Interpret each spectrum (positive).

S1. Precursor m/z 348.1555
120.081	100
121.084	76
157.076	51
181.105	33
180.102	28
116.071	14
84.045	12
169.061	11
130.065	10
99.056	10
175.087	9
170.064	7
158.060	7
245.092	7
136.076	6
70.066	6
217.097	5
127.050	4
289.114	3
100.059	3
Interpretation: Fragments: 180.102 C10H14NO2+, 157.076 C10H9N2+, 120.081 C8H10N+, 116.071 C5H10NO2+. Ion formula probably C17H22N3O5+. It comes off at 530 s.

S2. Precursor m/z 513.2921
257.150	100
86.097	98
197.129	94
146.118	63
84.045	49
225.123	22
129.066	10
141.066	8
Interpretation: Fragment formulas: 257.150 C12H21N2O4+, 197.129 C10H17N2O2+, 86.097 C5H12N+. Composition C24H41N4O8+; not identified further. It comes off at 533 s.

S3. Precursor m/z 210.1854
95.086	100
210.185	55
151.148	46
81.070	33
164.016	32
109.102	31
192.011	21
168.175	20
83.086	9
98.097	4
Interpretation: Composition C13H24NO+; not identified further. It comes off at 534 s.
Candidates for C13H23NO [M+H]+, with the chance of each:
N-[(2E,4E)-undeca-2,4-dienyl]acetamide, CCCCCCC=CC=CCNC(C)=O: 12%
none of these: 88%

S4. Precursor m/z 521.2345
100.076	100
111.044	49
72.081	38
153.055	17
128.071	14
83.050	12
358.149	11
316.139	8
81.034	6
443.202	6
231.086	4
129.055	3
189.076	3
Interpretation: Peaks explained: 153.055 C8H9O3+, 111.044 C6H7O2+, 100.076 C5H10NO+, 72.081 C4H10N+. C22H37N2O12+; most likely C22H36N2O12 as [M+H]+. No structure assigned. Class: Carboxylic acids and derivatives. It comes off at 534 s.

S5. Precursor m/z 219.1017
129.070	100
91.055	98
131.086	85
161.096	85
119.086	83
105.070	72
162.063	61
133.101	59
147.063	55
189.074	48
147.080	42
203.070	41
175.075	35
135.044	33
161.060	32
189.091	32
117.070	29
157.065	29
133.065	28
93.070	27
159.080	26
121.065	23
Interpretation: Peaks explained: 131.086 C10H11+, 129.070 C10H9+, 91.055 C7H7+. Composition C13H15O3+; not identified further. It comes off at 535 s.

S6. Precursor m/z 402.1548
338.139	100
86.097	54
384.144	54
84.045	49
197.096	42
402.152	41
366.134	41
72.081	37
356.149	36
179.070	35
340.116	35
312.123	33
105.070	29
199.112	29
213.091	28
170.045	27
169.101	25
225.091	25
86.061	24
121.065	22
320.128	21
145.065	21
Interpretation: Fragments: 384.144 C21H22NO6+, 338.139 C20H20NO4+, 86.097 C5H12N+, 84.045 C4H6NO+. C21H24NO7+; most likely C21H23NO7 as [M+H]+. No structure assigned. It comes off at 536 s.

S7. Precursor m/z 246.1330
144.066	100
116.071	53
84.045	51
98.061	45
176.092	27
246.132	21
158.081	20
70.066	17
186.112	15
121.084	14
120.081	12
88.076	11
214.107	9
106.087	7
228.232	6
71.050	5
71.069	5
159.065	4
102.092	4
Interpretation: Assigned ions: 176.092 C7H14NO4+, 159.065 C7H11O4+, 144.066 C6H10NO3+, 116.071 C5H10NO2+, 98.061 C5H8NO+, 84.045 C4H6NO+. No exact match. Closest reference: aminoadipic-acid-C4:0, CCCC(=O)NC(CCCC(=O)O)C(=O)O ([M+H]+ 232.1179), shifted by +14.0157 (+CH2). So [M+H]+ of C11H19NO5. Treat the relationship as a lead only. It comes off at 537 s.

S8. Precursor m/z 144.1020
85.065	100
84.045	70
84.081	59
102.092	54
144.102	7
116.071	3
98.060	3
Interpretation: Fragments: 102.092 C5H12NO+, 85.065 C5H9O+, 84.081 C5H10N+, 84.045 C4H6NO+. Composition C7H14NO2+; not identified further. It comes off at 538 s.

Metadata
Species named by the depositors: Streptomyces
Acquired on: Q Exactive
Genotype: wild type
Extract: methanol
Dataset: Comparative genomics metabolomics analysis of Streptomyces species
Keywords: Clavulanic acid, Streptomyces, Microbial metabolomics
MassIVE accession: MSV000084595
